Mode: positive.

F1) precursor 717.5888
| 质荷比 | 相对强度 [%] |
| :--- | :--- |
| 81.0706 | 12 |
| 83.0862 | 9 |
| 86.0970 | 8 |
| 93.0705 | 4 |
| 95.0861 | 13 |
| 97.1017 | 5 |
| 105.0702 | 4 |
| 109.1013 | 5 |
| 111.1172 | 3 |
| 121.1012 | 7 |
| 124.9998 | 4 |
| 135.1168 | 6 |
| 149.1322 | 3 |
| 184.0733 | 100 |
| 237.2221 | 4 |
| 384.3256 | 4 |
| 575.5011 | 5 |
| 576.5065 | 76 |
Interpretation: Level 3: SM 35:1;O2 | C40H81N2O6P | [M+H]+. Retention 1050 s.
Peak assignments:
- m/z 184.0733 C5H15NO4P+
- m/z 135.1168 C10H15+
- m/z 124.9998 C2H6O4P+
- m/z 121.1012 C9H13+
- m/z 109.1013 C8H13+
- m/z 97.1017 C7H13+
- m/z 95.0861 C7H11+
- m/z 86.0970 C5H12N+
- m/z 83.0862 C6H11+
- m/z 81.0706 C6H9+

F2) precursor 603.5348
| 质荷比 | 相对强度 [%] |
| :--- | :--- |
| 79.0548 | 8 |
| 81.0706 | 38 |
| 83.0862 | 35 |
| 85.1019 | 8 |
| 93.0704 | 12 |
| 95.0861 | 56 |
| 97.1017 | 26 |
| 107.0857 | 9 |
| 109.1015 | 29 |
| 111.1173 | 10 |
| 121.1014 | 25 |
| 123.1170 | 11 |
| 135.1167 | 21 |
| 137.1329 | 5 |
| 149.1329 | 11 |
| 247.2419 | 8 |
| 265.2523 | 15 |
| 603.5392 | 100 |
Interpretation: Ion C39H71O4+, likely [M+H-H2O]+ of C39H72O5; structure open. (p = 0.97). Retention 1034 s.
Peak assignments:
- m/z 603.5392 precursor
- m/z 149.1329 C11H17+
- m/z 137.1329 C10H17+
- m/z 135.1167 C10H15+
- m/z 123.1170 C9H15+
- m/z 121.1014 C9H13+
- m/z 111.1173 C8H15+
- m/z 109.1015 C8H13+
- m/z 107.0857 C8H11+
- m/z 97.1017 C7H13+
- m/z 95.0861 C7H11+
- m/z 93.0704 C7H9+
- m/z 85.1019 C6H13+
- m/z 83.0862 C6H11+
- m/z 81.0706 C6H9+
- m/z 79.0548 C6H7+

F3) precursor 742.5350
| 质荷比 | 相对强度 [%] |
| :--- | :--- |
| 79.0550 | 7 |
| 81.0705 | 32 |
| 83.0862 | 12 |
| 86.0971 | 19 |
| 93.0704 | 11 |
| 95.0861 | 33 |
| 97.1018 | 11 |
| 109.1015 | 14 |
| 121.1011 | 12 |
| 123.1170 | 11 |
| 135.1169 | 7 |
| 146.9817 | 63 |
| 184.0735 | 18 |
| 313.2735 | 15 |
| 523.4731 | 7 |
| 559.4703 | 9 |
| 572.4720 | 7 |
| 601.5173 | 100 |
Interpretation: The ion is C39H78NNaO8P+. Class: Glycerophospholipids. Another ion of the same compound would help confirm this. (p = 0.94). Retention 1007 s.
Peak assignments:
- m/z 601.5173 C37H70NaO4+
- m/z 559.4703 C34H64NaO4+
- m/z 146.9817 C2H5NaO4P+
- m/z 135.1169 C10H15+
- m/z 123.1170 C9H15+
- m/z 121.1011 C9H13+
- m/z 109.1015 C8H13+
- m/z 97.1018 C7H13+
- m/z 95.0861 C7H11+
- m/z 93.0704 C7H9+
- m/z 86.0971 C5H12N+
- m/z 83.0862 C6H11+
- m/z 81.0705 C6H9+
- m/z 79.0550 C6H7+

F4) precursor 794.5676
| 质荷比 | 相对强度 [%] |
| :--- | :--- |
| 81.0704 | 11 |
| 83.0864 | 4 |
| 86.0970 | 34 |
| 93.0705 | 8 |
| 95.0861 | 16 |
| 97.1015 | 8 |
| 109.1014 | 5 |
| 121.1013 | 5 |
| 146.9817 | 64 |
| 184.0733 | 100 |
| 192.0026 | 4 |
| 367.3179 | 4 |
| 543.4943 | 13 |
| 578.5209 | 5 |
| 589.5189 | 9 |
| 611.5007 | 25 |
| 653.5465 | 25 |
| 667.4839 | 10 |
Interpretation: The ion is C43H82NNaO8P+. Another ion of the same compound would help confirm this. (p = 0.94). Retention 1023 s.
Peak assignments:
- m/z 589.5189 C36H70NaO4+
- m/z 543.4943 C40H63+
- m/z 146.9817 C2H5NaO4P+
- m/z 121.1013 C9H13+
- m/z 109.1014 C8H13+
- m/z 97.1015 C7H13+
- m/z 95.0861 C7H11+
- m/z 93.0705 C7H9+
- m/z 86.0970 C5H12N+
- m/z 81.0704 C6H9+

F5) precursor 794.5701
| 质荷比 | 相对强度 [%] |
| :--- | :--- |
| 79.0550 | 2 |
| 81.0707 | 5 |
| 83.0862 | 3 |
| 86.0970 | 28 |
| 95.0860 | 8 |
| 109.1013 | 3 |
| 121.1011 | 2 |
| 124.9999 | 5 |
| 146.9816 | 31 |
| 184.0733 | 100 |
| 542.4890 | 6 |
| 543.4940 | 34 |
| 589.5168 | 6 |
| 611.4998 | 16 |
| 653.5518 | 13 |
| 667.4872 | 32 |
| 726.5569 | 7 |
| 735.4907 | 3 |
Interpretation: The ion is C45H81NO8P+. Class: Glycerophospholipids. (p = 0.92). Retention 995 s.
Peak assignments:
- m/z 667.4872 C42H68O4P+
- m/z 653.5518 C43H73O4+
- m/z 543.4940 C33H68O3P+
- m/z 184.0733 C5H15NO4P+
- m/z 124.9999 C2H6O4P+
- m/z 95.0860 C7H11+
- m/z 86.0970 C5H12N+
- m/z 81.0707 C6H9+

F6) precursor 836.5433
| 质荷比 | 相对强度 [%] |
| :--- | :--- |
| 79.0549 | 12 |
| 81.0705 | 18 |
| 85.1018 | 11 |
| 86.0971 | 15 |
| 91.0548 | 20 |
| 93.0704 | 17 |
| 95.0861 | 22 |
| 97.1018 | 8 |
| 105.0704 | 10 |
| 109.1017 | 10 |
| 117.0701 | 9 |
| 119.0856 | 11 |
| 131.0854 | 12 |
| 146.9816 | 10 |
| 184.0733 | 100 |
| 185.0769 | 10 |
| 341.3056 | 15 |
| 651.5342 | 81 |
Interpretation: Ion C46H79NO10P+, likely [M+H]+ of C46H78NO10P; structure open. (p = 0.95). Retention 1006 s.
Peak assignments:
- m/z 341.3056 C21H41O3+
- m/z 184.0733 C5H15NO4P+
- m/z 131.0854 C10H11+
- m/z 119.0856 C9H11+
- m/z 117.0701 C9H9+
- m/z 109.1017 C8H13+
- m/z 105.0704 C8H9+
- m/z 97.1018 C7H13+
- m/z 95.0861 C7H11+
- m/z 93.0704 C7H9+
- m/z 91.0548 C7H7+
- m/z 86.0971 C5H12N+
- m/z 85.1018 C6H13+
- m/z 81.0705 C6H9+
- m/z 79.0549 C6H7+

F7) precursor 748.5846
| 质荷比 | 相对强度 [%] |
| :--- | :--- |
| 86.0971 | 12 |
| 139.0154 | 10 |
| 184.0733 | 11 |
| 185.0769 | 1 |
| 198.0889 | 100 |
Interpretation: The ion is C41H83NO8P+. (p = 0.98). Retention 1055 s.
Ranked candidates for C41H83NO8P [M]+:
- CCCCCCCCCCCCCCCC(=O)OCC(COP(=O)(OC)OCC[N+](C)(C)C)OC(=O)CCCCCCCCCCCCCCC, p=30%
- something else, p=70%
Peak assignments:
- m/z 198.0889 C6H17NO4P+
- m/z 184.0733 C5H15NO4P+
- m/z 139.0154 C3H8O4P+
- m/z 86.0971 C5H12N+

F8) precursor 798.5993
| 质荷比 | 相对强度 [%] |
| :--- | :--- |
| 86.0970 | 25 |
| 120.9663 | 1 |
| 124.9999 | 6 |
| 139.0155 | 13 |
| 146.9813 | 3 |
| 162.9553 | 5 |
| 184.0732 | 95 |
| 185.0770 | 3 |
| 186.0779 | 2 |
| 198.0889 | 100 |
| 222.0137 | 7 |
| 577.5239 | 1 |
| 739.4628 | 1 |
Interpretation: Best ion formula, uncertain: C45H85NO8P+. Retention 1057 s.
Peak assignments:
- m/z 198.0889 C6H17NO4P+
- m/z 184.0732 C5H15NO4P+
- m/z 139.0155 C3H8O4P+
- m/z 124.9999 C2H6O4P+
- m/z 86.0970 C5H12N+

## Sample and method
Organism or sample type: Homo sapiens
Instrument: Exactive (Thermo Scientific)
Extract: chloroform/methanol
Material: hepatoma cells
Treatment: untreated control
Strain: HepG2
Data set: MetaboLights MTBLS582 - GNPS Global Analyses of Selective Insulin Resistance in Hepatocytes due to Palmitate Lipotoxicity
